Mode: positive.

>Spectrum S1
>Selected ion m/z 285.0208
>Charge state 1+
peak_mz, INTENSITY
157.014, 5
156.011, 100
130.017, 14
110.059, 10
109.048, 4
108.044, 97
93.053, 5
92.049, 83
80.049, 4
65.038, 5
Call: Level 2: Sulfachloropyridazine | C10H9ClN4O2S | [M+H]+ | Nc1ccc(S(=O)(=O)Nc2ccc(Cl)nn2)cc1 Stereochemistry is not determined. (Benzenoids / Benzene and substituted derivatives). Observed at 166 s.
Annotated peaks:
  m/z 156.011 C6H6NO2S+ from *S(=O)(=O)c1ccc(N)cc1
  m/z 130.017 C4H5ClN3+ from *Nc1ccc(Cl)nn1
  m/z 110.059 C6H8NO+
  m/z 108.044 C6H6NO+
  m/z 92.049 C6H6N+ from *c1ccc(N)cc1
  m/z 80.049 C5H6N+
  m/z 65.038 C5H5+

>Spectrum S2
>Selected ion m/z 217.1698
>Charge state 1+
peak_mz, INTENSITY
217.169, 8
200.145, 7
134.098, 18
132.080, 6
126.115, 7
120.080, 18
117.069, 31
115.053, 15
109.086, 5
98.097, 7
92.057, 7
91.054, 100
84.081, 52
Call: C14H21N2+; most likely C14H20N2 as [M+H]+. No structure assigned. Observed at 134 s.
Annotated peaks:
  m/z 217.169 C14H21N2+ precursor
  m/z 132.080 C9H10N+ (loss of C5H11N)
  m/z 120.080 C8H10N+ (loss of C6H11N)
  m/z 117.069 C9H9+
  m/z 115.053 C9H7+
  m/z 98.097 C6H12N+
  m/z 91.054 C7H7+
  m/z 84.081 C5H10N+

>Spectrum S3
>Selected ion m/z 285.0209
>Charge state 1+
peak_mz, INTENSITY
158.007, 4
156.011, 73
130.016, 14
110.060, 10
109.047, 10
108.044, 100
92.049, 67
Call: Putatively Sulfachloropyridazine (C10H9ClN4O2S, [M+H]+): Nc1ccc(S(=O)(=O)Nc2ccc(Cl)nn2)cc1. Class: Benzenoids > Benzene and substituted derivatives. Observed at 164 s.
Annotated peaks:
  m/z 156.011 C6H6NO2S+ from *S(=O)(=O)c1ccc(N)cc1
  m/z 130.016 C4H5ClN3+ from *Nc1ccc(Cl)nn1
  m/z 110.060 C6H8NO+
  m/z 108.044 C6H6NO+
  m/z 92.049 C6H6N+ from *c1ccc(N)cc1

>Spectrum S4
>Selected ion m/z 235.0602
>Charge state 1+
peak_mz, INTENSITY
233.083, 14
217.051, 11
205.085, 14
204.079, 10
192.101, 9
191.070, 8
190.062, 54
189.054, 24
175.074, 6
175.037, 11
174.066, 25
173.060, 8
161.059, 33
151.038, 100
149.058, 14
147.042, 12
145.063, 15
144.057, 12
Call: Composition C12H11O5+; not identified further. Observed at 166 s.
Possible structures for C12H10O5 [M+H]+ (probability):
  COc1ccc2c(CC(=O)O)cc(=O)oc2c1 (14%)
  Armillarisin A, CC(=O)c1cc2c(CO)cc(O)cc2oc1=O (5%)
  something else (81%)
Annotated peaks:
  m/z 191.070 C11H11O3+ (loss of CO2)
  m/z 190.062 C11H10O3+•
  m/z 189.054 C11H9O3+ (loss of CH2O2)
  m/z 174.066 C11H10O2+•
  m/z 173.060 C11H9O2+ (loss of CH2O3)
  m/z 161.059 C10H9O2+ (loss of C2H2O3)
  m/z 151.038 C8H7O3+ (loss of C4H4O2)
  m/z 149.058 C9H9O2+ (loss of C3H2O3)
  m/z 144.057 C10H8O+•

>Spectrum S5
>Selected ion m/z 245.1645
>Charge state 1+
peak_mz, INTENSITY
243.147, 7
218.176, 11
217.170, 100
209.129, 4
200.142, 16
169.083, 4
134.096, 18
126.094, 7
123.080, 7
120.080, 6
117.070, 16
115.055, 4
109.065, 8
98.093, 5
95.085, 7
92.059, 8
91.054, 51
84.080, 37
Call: C15H21N2O+; most likely C15H20N2O as [M+H]+. No structure assigned. Class: Carboxylic acids and derivatives. Observed at 162 s.
Possible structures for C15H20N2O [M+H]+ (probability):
  Verruculotoxin, OC1=NC(Cc2ccccc2)CN2CCCCC12 (35%)
  something else (65%)
Annotated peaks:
  m/z 217.170 C14H21N2+ (loss of CO)
  m/z 200.142 C14H18N+ (loss of CH3NO)
  m/z 134.096 C9H12N+
  m/z 120.080 C8H10N+
  m/z 117.070 C9H9+
  m/z 109.065 C7H9O+
  m/z 95.085 C7H11+
  m/z 91.054 C7H7+
  m/z 84.080 C5H10N+

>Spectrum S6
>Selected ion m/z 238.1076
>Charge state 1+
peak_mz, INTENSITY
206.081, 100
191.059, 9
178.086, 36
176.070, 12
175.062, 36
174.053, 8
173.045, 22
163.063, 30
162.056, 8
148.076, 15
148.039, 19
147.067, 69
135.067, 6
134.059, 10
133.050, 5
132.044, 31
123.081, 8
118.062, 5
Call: C12H16NO4+; most likely C12H15NO4 as [M+H]+. No structure assigned. Observed at 155 s.
Possible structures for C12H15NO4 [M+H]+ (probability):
  COC(=O)C=Cc1cc(OC)c(OC)cc1N (in silico) (9%)
  methyl N-[(E)-2-(3,4-dimethoxyphenyl)ethenyl]carbamate, COC(=O)NC=Cc1ccc(OC)c(OC)c1 (8%)
  something else (83%)
Annotated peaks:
  m/z 206.081 C11H12NO3+ (loss of CH4O)
  m/z 178.086 C10H12NO2+ (loss of C2H4O2)
  m/z 176.070 C10H10NO2+ (loss of C2H6O2)
  m/z 175.062 C10H9NO2+•
  m/z 163.063 C9H9NO2+•
  m/z 148.039 C8H6NO2+ (loss of C4H10O2)
  m/z 147.067 C9H9NO+•
  m/z 134.059 C8H8NO+
  m/z 132.044 C8H6NO+

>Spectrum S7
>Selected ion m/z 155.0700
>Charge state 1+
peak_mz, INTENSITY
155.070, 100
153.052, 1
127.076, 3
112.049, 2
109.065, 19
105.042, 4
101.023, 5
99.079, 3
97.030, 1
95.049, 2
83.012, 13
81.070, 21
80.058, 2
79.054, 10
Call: C8H11O3+; most likely C8H10O3 as [M+H]+. No structure assigned. Class: Pyrans. Observed at 157 s.
Possible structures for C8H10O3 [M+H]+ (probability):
  4-hydroxy-3,5,6-trimethyl-2H-pyran-2-one, Cc1oc(=O)c(C)c(O)c1C (30%)
  3-hydroxy-2,5,6-trimethylpyran-4-one, Cc1oc(C)c(O)c(=O)c1C (6%)
  Marilactone, CCc1cc(O)c(C)c(=O)o1 (4%)
  something else (60%)
Annotated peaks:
  m/z 155.070 C8H11O3+ precursor
  m/z 127.076 C7H11O2+ (loss of CO)
  m/z 109.065 C7H9O+ (loss of CH2O2)
  m/z 101.023 C4H5O3+ (loss of C4H6)
  m/z 99.079 C6H11O+ (loss of C2O2)
  m/z 95.049 C6H7O+ (loss of C2H4O2)
  m/z 83.012 C4H3O2+ (loss of C4H8O)
  m/z 81.070 C6H9+ (loss of C2H2O3)
  m/z 79.054 C6H7+ (loss of C2H4O3)

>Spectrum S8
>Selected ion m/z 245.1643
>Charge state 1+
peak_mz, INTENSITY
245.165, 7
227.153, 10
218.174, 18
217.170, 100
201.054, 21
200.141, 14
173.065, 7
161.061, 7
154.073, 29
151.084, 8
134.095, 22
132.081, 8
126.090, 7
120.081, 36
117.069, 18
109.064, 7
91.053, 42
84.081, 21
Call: C15H21N2O+; most likely C15H20N2O as [M+H]+. No structure assigned. Class: Carboxylic acids and derivatives. Observed at 166 s.
Possible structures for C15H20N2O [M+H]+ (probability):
  Verruculotoxin, OC1=NC(Cc2ccccc2)CN2CCCCC12 (34%)
  something else (66%)
Annotated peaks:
  m/z 245.165 C15H21N2O+ precursor
  m/z 227.153 C15H19N2+ (loss of H2O)
  m/z 217.170 C14H21N2+ (loss of CO)
  m/z 134.095 C9H12N+
  m/z 132.081 C9H10N+
  m/z 126.090 C7H12NO+
  m/z 120.081 C8H10N+
  m/z 117.069 C9H9+
  m/z 109.064 C7H9O+
  m/z 84.081 C5H10N+

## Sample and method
Source: Curreya grandicipis
Mass spectrometer: impact HD
Preparation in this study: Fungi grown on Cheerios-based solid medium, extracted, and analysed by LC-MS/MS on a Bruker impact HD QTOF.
Medium: Cheerios-based medium
Material: fungal culture extract
Project: Metabolomic fungi samples grown on a Cheerios-based medium UPDATED
